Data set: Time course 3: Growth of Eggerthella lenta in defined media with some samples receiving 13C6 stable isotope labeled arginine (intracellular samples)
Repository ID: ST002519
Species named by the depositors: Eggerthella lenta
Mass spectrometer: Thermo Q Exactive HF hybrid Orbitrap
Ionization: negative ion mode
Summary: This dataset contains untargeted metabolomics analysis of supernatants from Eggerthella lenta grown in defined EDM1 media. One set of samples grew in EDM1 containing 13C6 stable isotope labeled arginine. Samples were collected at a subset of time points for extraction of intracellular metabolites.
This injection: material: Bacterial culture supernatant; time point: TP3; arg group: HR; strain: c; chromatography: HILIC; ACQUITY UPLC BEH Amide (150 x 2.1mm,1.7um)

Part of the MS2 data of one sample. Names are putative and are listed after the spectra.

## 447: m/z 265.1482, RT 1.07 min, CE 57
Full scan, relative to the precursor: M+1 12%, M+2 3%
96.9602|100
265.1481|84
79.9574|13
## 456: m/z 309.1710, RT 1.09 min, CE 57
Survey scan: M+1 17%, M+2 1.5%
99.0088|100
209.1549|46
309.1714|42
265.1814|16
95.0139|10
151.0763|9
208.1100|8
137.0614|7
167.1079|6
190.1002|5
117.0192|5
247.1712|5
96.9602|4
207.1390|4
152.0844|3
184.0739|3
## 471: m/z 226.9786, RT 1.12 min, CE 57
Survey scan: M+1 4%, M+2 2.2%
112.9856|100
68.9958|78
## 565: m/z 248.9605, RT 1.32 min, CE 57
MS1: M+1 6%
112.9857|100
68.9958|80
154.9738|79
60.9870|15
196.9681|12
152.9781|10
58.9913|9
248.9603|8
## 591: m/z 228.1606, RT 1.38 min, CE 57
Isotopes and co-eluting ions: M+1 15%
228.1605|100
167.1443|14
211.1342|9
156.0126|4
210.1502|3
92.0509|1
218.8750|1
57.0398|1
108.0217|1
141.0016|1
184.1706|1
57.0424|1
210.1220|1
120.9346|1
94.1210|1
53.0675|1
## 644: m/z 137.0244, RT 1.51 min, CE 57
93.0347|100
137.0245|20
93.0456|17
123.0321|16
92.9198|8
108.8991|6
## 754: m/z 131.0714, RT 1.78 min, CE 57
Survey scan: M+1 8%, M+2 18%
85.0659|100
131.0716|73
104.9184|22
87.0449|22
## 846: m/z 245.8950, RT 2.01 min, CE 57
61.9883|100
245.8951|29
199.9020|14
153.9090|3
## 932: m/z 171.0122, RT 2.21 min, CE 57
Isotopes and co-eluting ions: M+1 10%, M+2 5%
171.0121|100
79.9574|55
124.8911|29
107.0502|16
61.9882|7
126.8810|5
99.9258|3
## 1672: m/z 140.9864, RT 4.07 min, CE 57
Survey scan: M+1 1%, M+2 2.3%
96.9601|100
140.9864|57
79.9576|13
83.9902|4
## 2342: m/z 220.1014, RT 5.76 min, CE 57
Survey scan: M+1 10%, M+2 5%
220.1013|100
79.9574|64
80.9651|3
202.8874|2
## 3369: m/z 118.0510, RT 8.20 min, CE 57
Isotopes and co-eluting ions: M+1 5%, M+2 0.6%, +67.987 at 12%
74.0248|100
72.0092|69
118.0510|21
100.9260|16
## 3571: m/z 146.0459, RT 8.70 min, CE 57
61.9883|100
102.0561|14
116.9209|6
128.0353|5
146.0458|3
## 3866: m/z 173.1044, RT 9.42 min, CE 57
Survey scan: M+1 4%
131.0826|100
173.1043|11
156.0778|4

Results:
447 (265.1482): Dodecyl sulfate, CCCCCCCCCCCCOS(=O)(=O)O or a close isomer (C12H26O4S, [M-H]-). Likely class: Organic sulfuric acids and derivatives.
Annotated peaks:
- 96.9602 HO4S-
- 265.1481 C12H25O4S- precursor
Structure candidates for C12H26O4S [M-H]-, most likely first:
- 0.91 Dodecyl sulfate, CCCCCCCCCCCCOS(=O)(=O)O
- 0.09 other
456 (309.1710): Composition C17H25O5-; not identified further. Estimated probability 1.00.
Annotated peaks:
- 95.0139 C5H3O2-
- 99.0088 C4H3O3-
- 117.0192 C4H5O4-
- 137.0614 C8H9O2-
- 151.0763 C9H11O2-
- 167.1079 C10H15O2-
- 209.1549 C13H21O2-
- 247.1712 C16H23O2- (CH2O3 lost)
- 265.1814 C16H25O3- (CO2 lost)
- 309.1714 C17H25O5- precursor
471 (226.9786): Composition C4HF6O4-; not identified further.
Annotated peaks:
- 68.9958 CF3-
- 112.9856 C2F3O2-
565 (248.9605): Composition C4F6NaO4-; not identified further. This ion alone may not settle the call.
Annotated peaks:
- 68.9958 CF3-
- 112.9857 C2F3O2-
- 154.9738 C2F4NaO2- (C2F2O2 lost)
- 248.9603 C4F6NaO4- precursor
591 (228.1606): Likely formula C12H23NO3 ([M-H]-, ion C12H22NO3-). Likely class: Fatty Acyls. Estimated probability 0.97.
Annotated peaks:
- 92.0509 C6H6N-
- 167.1443 C11H19O- (CH3NO2 lost)
- 184.1706 C11H22NO- (CO2 lost)
- 210.1502 C12H20NO2- (H2O lost)
- 211.1342 C12H19O3- (NH3 lost)
- 228.1605 C12H22NO3- precursor
Structure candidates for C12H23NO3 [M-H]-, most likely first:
- 0.17 12-amino-12-oxododecanoic acid, NC(=O)CCCCCCCCCCC(=O)O (in silico)
- 0.83 other
644 (137.0244): Composition C7H5O3-; not identified further.
Annotated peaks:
- 93.0347 C6H5O- (CO2 lost)
- 137.0245 C7H5O3- precursor
754 (131.0714): Composition C6H11O3-; not identified further.
Annotated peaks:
- 85.0659 C5H9O- (CH2O2 lost)
- 87.0449 C4H7O2- (C2H4O lost)
- 131.0716 C6H11O3- precursor
846 (245.8950): Unassigned.
932 (171.0122): Composition C7H7O3S-; not identified further. Likely class: Benzene and substituted derivatives. Estimated probability 1.00.
Annotated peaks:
- 107.0502 C7H7O- (O2S lost)
- 171.0121 C7H7O3S- precursor
1672 (140.9864): Likely formula C2H6O5S ([M-H]-, ion C2H5O5S-).
Annotated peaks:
- 96.9601 HO4S- (C2H4O lost)
- 140.9864 C2H5O5S- precursor
Structure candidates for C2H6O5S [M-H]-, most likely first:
- 0.28 2-hydroxyethyl hydrogen sulfate, O=S(=O)(O)OCCO
- 0.08 methoxymethyl hydrogen sulfate, COCOS(=O)(=O)O
- 0.06 1-hydroxyethyl hydrogen sulfate, CC(O)OS(=O)(=O)O
- 0.58 other
2342 (220.1014): Likely formula C9H19NO3S ([M-H]-, ion C9H18NO3S-).
Annotated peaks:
- 80.9651 HO3S-
- 220.1013 C9H18NO3S- precursor
Structure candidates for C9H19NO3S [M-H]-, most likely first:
- 0.46 CAPS, O=S(=O)(O)CCCNC1CCCCC1
- 0.07 C[N+]1(CCCS(=O)(=O)[O-])CCCCC1
- 0.47 other
3369 (118.0510): Composition C4H8NO3-; not identified further. Estimated probability 1.00.
Annotated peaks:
- 72.0092 C2H2NO2- (C2H6O lost)
- 74.0248 C2H4NO2- (C2H4O lost)
- 118.0510 C4H8NO3- precursor
3571 (146.0459): Composition C5H8NO4-; not identified further. Likely class: Carboxylic acids and derivatives. Estimated probability 1.00.
Annotated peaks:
- 102.0561 C4H8NO2- (CO2 lost)
- 128.0353 C5H6NO3- (H2O lost)
- 146.0458 C5H8NO4- precursor
3866 (173.1044): Arginine, NC(N)=NCCCC(N)C(=O)O; C6H14N4O2, [M-H]-. No standard was run. Likely class: Carboxylic acids and derivatives.
Annotated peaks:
- 131.0826 C5H11N2O2- (CH2N2 lost)
- 173.1043 C6H13N4O2- precursor
Structure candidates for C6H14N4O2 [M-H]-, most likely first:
- 0.92 Arginine, NC(N)=NCCCC(N)C(=O)O
- 0.08 other
